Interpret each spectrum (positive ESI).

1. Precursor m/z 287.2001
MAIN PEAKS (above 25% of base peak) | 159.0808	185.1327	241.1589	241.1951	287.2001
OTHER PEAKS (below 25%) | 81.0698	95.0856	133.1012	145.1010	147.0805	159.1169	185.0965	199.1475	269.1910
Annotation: Ion formula C19H27O2+; adduct and structure open. Retention 3.5 min.
Fragment ions: 81.0698 C6H9+; 95.0856 C7H11+; 133.1012 C10H13+; 145.1010 C11H13+; 147.0805 C10H11O+; 159.0808 C11H11O+; 159.1169 C12H15+; 185.0965 C13H13O+; 185.1327 C14H17+; 199.1475 C15H19+ loss of C4H8O2; 241.1589 C17H21O+ loss of C2H6O; 241.1951 C18H25+ loss of CH2O2; 269.1910 C19H25O+ loss of H2O; 287.2001 C19H27O2+ (precursor)

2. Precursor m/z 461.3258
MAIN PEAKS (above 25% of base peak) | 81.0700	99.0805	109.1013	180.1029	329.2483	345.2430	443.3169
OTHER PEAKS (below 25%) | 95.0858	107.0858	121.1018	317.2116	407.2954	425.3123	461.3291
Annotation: Ion formula C28H45O5+; adduct and structure open. Retention 3.5 min.
Fragment ions: 81.0700 C6H9+; 95.0858 C7H11+; 99.0805 C6H11O+; 107.0858 C8H11+; 109.1013 C8H13+; 121.1018 C9H13+; 317.2116 C20H29O3+; 329.2483 C22H33O2+; 345.2430 C22H33O3+; 407.2954 C28H39O2+ loss of 3 H2O; 443.3169 C28H43O4+ loss of H2O; 461.3291 C28H45O5+ (precursor)

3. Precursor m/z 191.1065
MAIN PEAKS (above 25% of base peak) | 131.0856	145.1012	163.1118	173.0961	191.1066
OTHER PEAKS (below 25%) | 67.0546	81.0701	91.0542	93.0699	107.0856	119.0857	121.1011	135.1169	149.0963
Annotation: Ion formula C12H15O2+; adduct and structure open. Retention 3.5 min.
Fragment ions: 67.0546 C5H7+; 81.0701 C6H9+; 91.0542 C7H7+; 93.0699 C7H9+ loss of C5H6O2; 107.0856 C8H11+ loss of C4H4O2; 119.0857 C9H11+ loss of C3H4O2; 121.1011 C9H13+ loss of C3H2O2; 131.0856 C10H11+ loss of C2H4O2; 135.1169 C10H15+ loss of C2O2; 145.1012 C11H13+ loss of CH2O2; 149.0963 C10H13O+ loss of C2H2O; 163.1118 C11H15O+ loss of CO; 173.0961 C12H13O+ loss of H2O; 191.1066 C12H15O2+ (precursor)

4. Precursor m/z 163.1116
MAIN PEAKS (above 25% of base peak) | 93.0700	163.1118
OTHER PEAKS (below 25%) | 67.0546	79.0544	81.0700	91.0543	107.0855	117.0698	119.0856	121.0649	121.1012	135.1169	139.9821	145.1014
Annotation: Ion formula C11H15O+; adduct and structure open. Retention 3.5 min.
Fragment ions: 67.0546 C5H7+ loss of C6H8O; 79.0544 C6H7+ loss of C5H8O; 81.0700 C6H9+ loss of C5H6O; 91.0543 C7H7+ loss of C4H8O; 93.0700 C7H9+ loss of C4H6O; 107.0855 C8H11+ loss of C3H4O; 117.0698 C9H9+ loss of C2H6O; 119.0856 C9H11+ loss of C2H4O; 121.0649 C8H9O+ loss of C3H6; 121.1012 C9H13+ loss of C2H2O; 135.1169 C10H15+ loss of CO; 145.1014 C11H13+ loss of H2O; 163.1118 C11H15O+ (precursor)

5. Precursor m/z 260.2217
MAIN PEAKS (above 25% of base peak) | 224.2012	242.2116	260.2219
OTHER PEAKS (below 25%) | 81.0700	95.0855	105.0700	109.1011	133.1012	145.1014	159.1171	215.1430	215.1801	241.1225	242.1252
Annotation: C14H30NO3+; most likely C14H29NO3 as [M+H]+. No structure assigned. Retention 3.5 min.
Fragment ions: 81.0700 C6H9+; 95.0855 C7H11+; 105.0700 C8H9+; 109.1011 C8H13+; 133.1012 C10H13+; 224.2012 C14H26NO+ loss of 2 H2O; 242.2116 C14H28NO2+ loss of H2O; 260.2219 C14H30NO3+ (precursor)

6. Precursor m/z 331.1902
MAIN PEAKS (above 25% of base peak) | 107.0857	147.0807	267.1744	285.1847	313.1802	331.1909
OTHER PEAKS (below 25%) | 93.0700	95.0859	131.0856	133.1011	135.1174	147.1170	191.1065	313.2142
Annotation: Ion formula C20H27O4+; adduct and structure open. Retention 3.5 min.
Fragment ions: 93.0700 C7H9+; 95.0859 C7H11+; 107.0857 C8H11+; 131.0856 C10H11+; 133.1011 C10H13+; 135.1174 C10H15+; 147.0807 C10H11O+; 147.1170 C11H15+; 191.1065 C12H15O2+; 267.1744 C19H23O+ loss of CH2O2 + H2O; 285.1847 C19H25O2+ loss of CH2O2; 313.1802 C20H25O3+ loss of H2O; 331.1909 C20H27O4+ (precursor)

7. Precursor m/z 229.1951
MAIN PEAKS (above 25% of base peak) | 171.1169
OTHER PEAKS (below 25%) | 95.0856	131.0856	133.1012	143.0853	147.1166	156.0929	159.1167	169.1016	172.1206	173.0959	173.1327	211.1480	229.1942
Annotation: Ion formula C17H25+; adduct and structure open. Retention 3.6 min.
Fragment ions: 95.0856 C7H11+; 131.0856 C10H11+ loss of C7H14; 133.1012 C10H13+ loss of C7H12; 147.1166 C11H15+ loss of C6H10; 159.1167 C12H15+ loss of C5H10; 171.1169 C13H15+ loss of C4H10; 173.1327 C13H17+ loss of C4H8; 229.1942 C17H25+ (precursor)

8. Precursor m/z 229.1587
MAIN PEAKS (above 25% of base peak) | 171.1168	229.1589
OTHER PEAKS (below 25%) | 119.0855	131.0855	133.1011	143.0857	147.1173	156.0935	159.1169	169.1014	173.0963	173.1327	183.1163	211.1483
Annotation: Ion formula C16H21O+; adduct and structure open. Retention 3.6 min.
Fragment ions: 143.0857 C11H11+ loss of C5H10O; 147.1173 C11H15+ loss of C5H6O; 159.1169 C12H15+ loss of C4H6O; 169.1014 C13H13+ loss of C3H8O; 171.1168 C13H15+ loss of C3H6O; 173.0963 C12H13O+ loss of C4H8; 173.1327 C13H17+ loss of C3H4O; 183.1163 C14H15+ loss of C2H6O; 211.1483 C16H19+ loss of H2O; 229.1589 C16H21O+ (precursor)

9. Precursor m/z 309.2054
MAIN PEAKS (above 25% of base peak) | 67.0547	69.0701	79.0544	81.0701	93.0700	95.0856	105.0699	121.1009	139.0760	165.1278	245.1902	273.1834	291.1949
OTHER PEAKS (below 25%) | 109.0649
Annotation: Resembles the [M+H-2H2O]+ spectrum of FA 18:2;O3 (m/z 293.2111); the precursor differs by +O. Ion formula C18H29O4+. Treat the relationship as a lead only. Retention 3.6 min.
Fragment ions: 67.0547 C5H7+; 69.0701 C5H9+; 79.0544 C6H7+; 81.0701 C6H9+; 93.0700 C7H9+; 95.0856 C7H11+; 105.0699 C8H9+; 109.0649 C7H9O+; 121.1009 C9H13+; 139.0760 C8H11O2+; 165.1278 C11H17O+; 245.1902 C17H25O+ loss of CH2O2 + H2O; 291.1949 C18H27O3+ loss of H2O

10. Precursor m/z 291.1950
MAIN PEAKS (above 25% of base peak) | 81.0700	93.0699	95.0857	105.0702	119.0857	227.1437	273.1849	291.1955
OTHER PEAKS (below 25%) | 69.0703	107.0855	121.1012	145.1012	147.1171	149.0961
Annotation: Ion formula C18H27O3+; adduct and structure open. Possibly an in-source product of scan 9. Retention 3.6 min.
Fragment ions: 69.0703 C5H9+; 81.0700 C6H9+; 93.0699 C7H9+; 95.0857 C7H11+; 105.0702 C8H9+; 107.0855 C8H11+; 119.0857 C9H11+; 121.1012 C9H13+; 145.1012 C11H13+; 147.1171 C11H15+; 149.0961 C10H13O+; 227.1437 C16H19O+ loss of C2H8O2; 273.1849 C18H25O2+ loss of H2O; 291.1955 C18H27O3+ (precursor)

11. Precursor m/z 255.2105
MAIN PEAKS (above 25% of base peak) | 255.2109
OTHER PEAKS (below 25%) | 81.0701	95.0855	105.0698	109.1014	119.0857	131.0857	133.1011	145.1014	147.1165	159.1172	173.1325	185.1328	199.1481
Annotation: Ion formula C19H27+; adduct and structure open. Retention 3.6 min.
Fragment ions: 81.0701 C6H9+; 95.0855 C7H11+; 105.0698 C8H9+; 109.1014 C8H13+; 119.0857 C9H11+; 131.0857 C10H11+; 133.1011 C10H13+; 145.1014 C11H13+; 147.1165 C11H15+; 159.1172 C12H15+ loss of C7H12; 173.1325 C13H17+ loss of C6H10; 185.1328 C14H17+ loss of C5H10; 199.1481 C15H19+ loss of C4H8; 255.2109 C19H27+ (precursor)

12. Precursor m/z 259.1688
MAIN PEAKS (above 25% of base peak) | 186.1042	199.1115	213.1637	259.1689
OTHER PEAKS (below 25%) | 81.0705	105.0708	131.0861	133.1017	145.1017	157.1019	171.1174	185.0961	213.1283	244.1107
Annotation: Ion formula C17H23O2+; adduct and structure open. Retention 3.6 min.
Fragment ions: 81.0705 C6H9+; 105.0708 C8H9+; 131.0861 C10H11+; 133.1017 C10H13+; 145.1017 C11H13+; 157.1019 C12H13+; 171.1174 C13H15+ loss of C4H8O2; 185.0961 C13H13O+ loss of C4H10O; 186.1042 C13H14O+•; 199.1115 C14H15O+ loss of C3H8O; 213.1283 C15H17O+ loss of C2H6O; 213.1637 C16H21+ loss of CH2O2; 259.1689 C17H23O2+ (precursor)

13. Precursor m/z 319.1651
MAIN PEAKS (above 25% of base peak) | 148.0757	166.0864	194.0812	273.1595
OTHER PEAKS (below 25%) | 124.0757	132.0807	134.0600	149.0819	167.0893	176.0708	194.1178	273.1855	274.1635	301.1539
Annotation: C17H23N2O4+; most likely C17H22N2O4 as [M+H]+. No structure assigned. Retention 3.6 min.
Fragment ions: 124.0757 C7H10NO+; 148.0757 C9H10NO+; 166.0864 C9H12NO2+; 176.0708 C10H10NO2+; 194.0812 C10H12NO3+; 194.1178 C11H16NO2+; 273.1595 C16H21N2O2+ loss of CH2O2; 301.1539 C17H21N2O3+ loss of H2O

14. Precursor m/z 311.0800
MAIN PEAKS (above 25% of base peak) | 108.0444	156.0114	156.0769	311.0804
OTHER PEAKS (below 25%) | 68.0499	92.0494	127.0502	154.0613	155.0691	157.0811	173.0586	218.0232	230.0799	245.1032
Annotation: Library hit: Sulfadimethoxine; C12H14N4O4S; [M+H]+; COc1cc(NS(=O)(=O)c2ccc(N)cc2)nc(OC)n1. Could also be Sulfadoxine (COc1ncnc(NS(=O)(=O)c2ccc(N)cc2)c1OC). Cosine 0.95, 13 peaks. Retention 3.6 min.
Fragment ions: 92.0494 C6H6N+; 108.0444 C6H6NO+; 127.0502 C5H7N2O2+; 154.0613 C6H8N3O2+; 156.0114 C6H6NO2S+; 156.0769 C6H10N3O2+; 218.0232 C6H8N3O4S+ loss of C6H7N; 245.1032 C12H13N4O2+ loss of H2O2S; 311.0804 C12H15N4O4S+ (precursor)

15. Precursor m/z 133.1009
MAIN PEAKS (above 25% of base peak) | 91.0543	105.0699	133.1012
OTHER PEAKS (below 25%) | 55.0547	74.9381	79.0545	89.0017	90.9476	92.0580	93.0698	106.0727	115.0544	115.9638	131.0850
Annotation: Ion formula C10H13+; adduct and structure open. Retention 3.7 min.
Fragment ions: 91.0543 C7H7+ loss of C3H6; 105.0699 C8H9+ loss of C2H4; 133.1012 C10H13+ (precursor)

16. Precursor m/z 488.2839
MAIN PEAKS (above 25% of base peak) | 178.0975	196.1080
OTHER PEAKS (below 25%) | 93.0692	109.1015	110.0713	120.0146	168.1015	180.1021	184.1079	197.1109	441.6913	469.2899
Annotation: No annotation. Retention 3.7 min.

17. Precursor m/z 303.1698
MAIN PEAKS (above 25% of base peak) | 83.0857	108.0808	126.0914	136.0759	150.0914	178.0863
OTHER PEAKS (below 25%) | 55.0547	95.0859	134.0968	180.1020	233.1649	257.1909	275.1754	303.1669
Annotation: Ion formula C17H23N2O3+; adduct and structure open. Retention 3.7 min.
Fragment ions: 55.0547 C4H7+; 83.0857 C6H11+; 95.0859 C7H11+; 108.0808 C7H10N+; 126.0914 C7H12NO+; 134.0968 C9H12N+; 136.0759 C8H10NO+; 150.0914 C9H12NO+; 178.0863 C10H12NO2+; 180.1020 C10H14NO2+; 233.1649 C14H21N2O+ loss of C3H2O2; 275.1754 C16H23N2O2+ loss of CO; 303.1669 C17H23N2O3+ (precursor)

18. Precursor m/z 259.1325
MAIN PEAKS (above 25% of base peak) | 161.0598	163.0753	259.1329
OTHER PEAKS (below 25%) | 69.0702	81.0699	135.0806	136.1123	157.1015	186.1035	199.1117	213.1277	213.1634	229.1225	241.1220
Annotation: Ion formula C16H19O3+; adduct and structure open. Retention 3.7 min.
Fragment ions: 69.0702 C5H9+; 81.0699 C6H9+; 135.0806 C9H11O+; 157.1015 C12H13+; 161.0598 C10H9O2+ loss of C6H10O; 163.0753 C10H11O2+ loss of C6H8O; 186.1035 C13H14O+•; 199.1117 C14H15O+ loss of C2H4O2; 213.1277 C15H17O+ loss of CH2O2; 229.1225 C15H17O2+ loss of CH2O; 241.1220 C16H17O2+ loss of H2O; 259.1329 C16H19O3+ (precursor)

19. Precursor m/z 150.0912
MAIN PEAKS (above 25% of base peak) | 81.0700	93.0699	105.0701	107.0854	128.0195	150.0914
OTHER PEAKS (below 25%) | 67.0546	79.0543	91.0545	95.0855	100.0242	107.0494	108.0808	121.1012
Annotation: Ion formula C9H12NO+; adduct and structure open. Retention 3.7 min.
Fragment ions: 67.0546 C5H7+ loss of C4H5NO; 79.0543 C6H7+ loss of C3H5NO; 81.0700 C6H9+ loss of C3H3NO; 91.0545 C7H7+ loss of C2H5NO; 93.0699 C7H9+ loss of C2H3NO; 95.0855 C7H11+ loss of C2HNO; 105.0701 C8H9+ loss of CH3NO; 107.0494 C7H7O+ loss of C2H5N; 107.0854 C8H11+ loss of HNCO; 108.0808 C7H10N+ loss of C2H2O; 150.0914 C9H12NO+ (precursor)

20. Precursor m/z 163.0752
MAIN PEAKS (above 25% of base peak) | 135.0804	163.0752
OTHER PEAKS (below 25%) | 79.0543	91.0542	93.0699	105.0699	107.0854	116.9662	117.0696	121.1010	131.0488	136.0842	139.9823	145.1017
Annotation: Ion formula C10H11O2+; adduct and structure open. Retention 3.7 min.
Fragment ions: 79.0543 C6H7+ loss of C4H4O2; 91.0542 C7H7+ loss of C3H4O2; 93.0699 C7H9+ loss of C3H2O2; 105.0699 C8H9+ loss of C2H2O2; 107.0854 C8H11+ loss of C2O2; 117.0696 C9H9+ loss of CH2O2; 131.0488 C9H7O+ loss of CH4O; 135.0804 C9H11O+ loss of CO; 163.0752 C10H11O2+ (precursor)

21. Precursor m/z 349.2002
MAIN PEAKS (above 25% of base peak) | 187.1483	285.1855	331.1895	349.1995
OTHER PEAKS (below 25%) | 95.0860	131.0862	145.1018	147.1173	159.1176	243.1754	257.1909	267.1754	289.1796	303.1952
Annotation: C20H29O5+; most likely C20H28O5 as [M+H]+. No structure assigned. Retention 3.7 min.
Fragment ions: 95.0860 C7H11+; 131.0862 C10H11+; 145.1018 C11H13+; 147.1173 C11H15+; 159.1176 C12H15+; 187.1483 C14H19+; 243.1754 C17H23O+; 257.1909 C18H25O+ loss of C2H4O4; 267.1754 C19H23O+ loss of CH6O4; 285.1855 C19H25O2+ loss of CH2O2 + H2O; 289.1796 C18H25O3+ loss of C2H4O2; 303.1952 C19H27O3+ loss of CH2O2; 331.1895 C20H27O4+ loss of H2O; 349.1995 C20H29O5+ (precursor)

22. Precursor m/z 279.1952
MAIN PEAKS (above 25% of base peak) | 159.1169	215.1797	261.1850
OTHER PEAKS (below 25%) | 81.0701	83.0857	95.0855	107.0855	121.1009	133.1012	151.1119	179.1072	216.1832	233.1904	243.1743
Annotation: Ion formula C17H27O3+; adduct and structure open. Retention 3.8 min.
Fragment ions: 81.0701 C6H9+; 83.0857 C6H11+; 95.0855 C7H11+; 107.0855 C8H11+; 121.1009 C9H13+; 133.1012 C10H13+; 151.1119 C10H15O+; 159.1169 C12H15+; 179.1072 C11H15O2+; 215.1797 C16H23+ loss of CH2O2 + H2O; 233.1904 C16H25O+ loss of CH2O2; 243.1743 C17H23O+ loss of 2 H2O; 261.1850 C17H25O2+ loss of H2O

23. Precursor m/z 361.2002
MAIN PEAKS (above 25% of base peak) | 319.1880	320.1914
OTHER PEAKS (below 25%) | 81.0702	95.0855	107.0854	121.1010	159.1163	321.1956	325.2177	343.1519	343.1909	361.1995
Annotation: Not annotated. Retention 3.8 min.

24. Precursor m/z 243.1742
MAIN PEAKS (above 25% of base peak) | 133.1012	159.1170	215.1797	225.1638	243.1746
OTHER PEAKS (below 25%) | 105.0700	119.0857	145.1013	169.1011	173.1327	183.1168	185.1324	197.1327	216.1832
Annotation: Ion formula C17H23O+; adduct and structure open. May be an in-source fragment of scan 21. Retention 3.8 min.
Fragment ions: 105.0700 C8H9+; 119.0857 C9H11+; 133.1012 C10H13+; 145.1013 C11H13+ loss of C6H10O; 159.1170 C12H15+ loss of C5H8O; 169.1011 C13H13+ loss of C4H10O; 173.1327 C13H17+ loss of C4H6O; 183.1168 C14H15+ loss of C3H8O; 185.1324 C14H17+ loss of C3H6O; 197.1327 C15H17+ loss of C2H6O; 215.1797 C16H23+ loss of CO; 225.1638 C17H21+ loss of H2O; 243.1746 C17H23O+ (precursor)

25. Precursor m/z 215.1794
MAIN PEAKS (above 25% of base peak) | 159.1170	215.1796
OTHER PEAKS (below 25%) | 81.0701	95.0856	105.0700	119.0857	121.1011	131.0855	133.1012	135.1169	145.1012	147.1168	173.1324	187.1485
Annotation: Ion formula C16H23+; adduct and structure open. Retention 3.8 min.
Fragment ions: 81.0701 C6H9+; 95.0856 C7H11+; 105.0700 C8H9+; 119.0857 C9H11+ loss of C7H12; 121.1011 C9H13+ loss of C7H10; 131.0855 C10H11+ loss of C6H12; 133.1012 C10H13+ loss of C6H10; 135.1169 C10H15+ loss of C6H8; 145.1012 C11H13+ loss of C5H10; 147.1168 C11H15+ loss of C5H8; 159.1170 C12H15+ loss of C4H8; 173.1324 C13H17+ loss of C3H6; 187.1485 C14H19+ loss of C2H4; 215.1796 C16H23+ (precursor)

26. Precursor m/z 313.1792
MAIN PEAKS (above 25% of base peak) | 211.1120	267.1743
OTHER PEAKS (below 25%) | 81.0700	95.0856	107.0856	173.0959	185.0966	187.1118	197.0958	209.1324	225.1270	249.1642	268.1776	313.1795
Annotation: Level 3: related to the [M+H-H2O]+ ion of 7-hydroxy-1,4a-dimethyl-9-oxo-7-propan-2-yl-2,3,4,4b,5,6,10,10a-octahydrophenanthrene-1-carboxylic acid, CC(C)C1(O)C=C2C(=O)CC3C(C)(C(=O)O)CCCC3(C)C2CC1, with -H4 (-4.0313 Da). Ion formula C20H25O3+. The formula is firmer than the structure. Retention 3.8 min.
Fragment ions: 81.0700 C6H9+; 95.0856 C7H11+; 107.0856 C8H11+; 185.0966 C13H13O+; 197.0958 C14H13O+; 209.1324 C16H17+; 211.1120 C15H15O+; 225.1270 C16H17O+ loss of C4H8O2; 249.1642 C19H21+ loss of CH2O2 + H2O; 267.1743 C19H23O+ loss of CH2O2; 313.1795 C20H25O3+ (precursor)

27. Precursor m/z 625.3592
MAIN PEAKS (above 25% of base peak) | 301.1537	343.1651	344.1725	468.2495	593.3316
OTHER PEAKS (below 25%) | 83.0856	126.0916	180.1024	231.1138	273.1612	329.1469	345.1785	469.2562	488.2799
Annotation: C34H49N4O7+; most likely C34H48N4O7 as [M+H]+. No structure assigned. Retention 3.8 min.
Fragment ions: 83.0856 C6H11+; 126.0916 C7H12NO+; 180.1024 C10H14NO2+; 231.1138 C13H15N2O2+; 301.1537 C17H21N2O3+; 343.1651 C19H23N2O4+; 344.1725 C19H24N2O4+•; 468.2495 C26H34N3O5+; 488.2799 C31H38NO4+; 593.3316 C33H45N4O6+ loss of CH4O

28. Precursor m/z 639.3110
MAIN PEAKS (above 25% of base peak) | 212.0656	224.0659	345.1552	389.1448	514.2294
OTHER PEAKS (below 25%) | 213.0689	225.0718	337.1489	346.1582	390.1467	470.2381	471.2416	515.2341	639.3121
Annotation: No annotation. Retention 3.9 min.

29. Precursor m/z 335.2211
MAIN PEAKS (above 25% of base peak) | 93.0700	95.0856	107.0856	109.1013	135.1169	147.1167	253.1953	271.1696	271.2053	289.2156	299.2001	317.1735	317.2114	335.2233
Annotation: C20H31O4+; most likely C20H30O4 as [M+H]+. No structure assigned. Retention 3.9 min.
Structure candidates for C20H30O4 [M+H]+, most likely first: Agathic acid, C=C1CCC2C(C)(C(=O)O)CCCC2(C)C1CCC(C)=CC(=O)O (17%); C=CC1(C)CC(O)C2(CCC3C(C)(C(=O)O)CCCC3(C)C2=O)C1 (11%); CC1(C(=O)O)CCCC2(C)C3CCC4CC3(CCC12)CC4C(=O)O (7%); none of these (65%)
Fragment ions: 93.0700 C7H9+; 95.0856 C7H11+; 107.0856 C8H11+; 109.1013 C8H13+; 135.1169 C10H15+; 147.1167 C11H15+; 253.1953 C19H25+ loss of CH6O4; 271.1696 C18H23O2+ loss of C2H8O2; 271.2053 C19H27O+ loss of CH2O2 + H2O; 289.2156 C19H29O2+ loss of CH2O2; 299.2001 C20H27O2+ loss of 2 H2O; 317.2114 C20H29O3+ loss of H2O; 335.2233 C20H31O4+ (precursor)

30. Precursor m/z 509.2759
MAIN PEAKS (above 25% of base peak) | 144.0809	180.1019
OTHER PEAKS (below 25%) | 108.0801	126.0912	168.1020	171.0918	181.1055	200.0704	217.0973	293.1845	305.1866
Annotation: Unknown. Retention 3.9 min.

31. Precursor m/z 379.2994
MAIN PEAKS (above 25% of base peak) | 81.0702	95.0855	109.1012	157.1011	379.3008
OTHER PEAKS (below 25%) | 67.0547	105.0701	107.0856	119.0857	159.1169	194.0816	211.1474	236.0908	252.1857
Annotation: Ion formula C27H39O+; adduct and structure open. Likely class: Steroids and steroid derivatives. Retention 3.9 min.
Fragment ions: 67.0547 C5H7+; 81.0702 C6H9+; 95.0855 C7H11+; 105.0701 C8H9+; 107.0856 C8H11+; 109.1012 C8H13+; 119.0857 C9H11+; 157.1011 C12H13+; 159.1169 C12H15+; 211.1474 C16H19+; 379.3008 C27H39O+ (precursor)

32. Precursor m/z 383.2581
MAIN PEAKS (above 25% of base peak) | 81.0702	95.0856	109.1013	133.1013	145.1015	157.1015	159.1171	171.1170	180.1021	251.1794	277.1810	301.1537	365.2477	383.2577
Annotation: Ion formula C25H35O3+; adduct and structure open. Retention 3.9 min.
Fragment ions: 81.0702 C6H9+; 95.0856 C7H11+; 109.1013 C8H13+; 133.1013 C10H13+; 145.1015 C11H13+; 157.1015 C12H13+; 159.1171 C12H15+; 171.1170 C13H15+; 251.1794 C19H23+; 277.1810 C17H25O3+; 365.2477 C25H33O2+ loss of H2O; 383.2577 C25H35O3+ (precursor)

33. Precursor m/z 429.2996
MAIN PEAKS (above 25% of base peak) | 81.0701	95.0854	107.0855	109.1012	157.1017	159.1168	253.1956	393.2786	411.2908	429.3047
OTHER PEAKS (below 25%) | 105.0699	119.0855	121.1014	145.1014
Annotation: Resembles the [M+H-H2O]+ spectrum of Gitoxigenin (CC12CCC(O)CC1CCC1C2CCC2(C)C(C3=CC(=O)OC3)C(O)CC12O, m/z 373.2373); the precursor differs by +C4H8. Ion formula C27H41O4+. The scaffold is a hypothesis. Retention 3.9 min.
Fragment ions: 81.0701 C6H9+; 95.0854 C7H11+; 105.0699 C8H9+; 107.0855 C8H11+; 109.1012 C8H13+; 119.0855 C9H11+; 121.1014 C9H13+; 145.1014 C11H13+; 157.1017 C12H13+; 159.1168 C12H15+; 253.1956 C19H25+; 393.2786 C27H37O2+ loss of 2 H2O; 411.2908 C27H39O3+ loss of H2O; 429.3047 C27H41O4+ (precursor)

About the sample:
Sample origin: Rattus norvegicus
Instrument: Q Exactive
Preparation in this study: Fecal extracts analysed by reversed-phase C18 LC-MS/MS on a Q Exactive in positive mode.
Material: feces
Setting: normal light-dark cycle
Treatment: prebiotic diet
Study: ONR Primary - Rat - fecal
MassIVE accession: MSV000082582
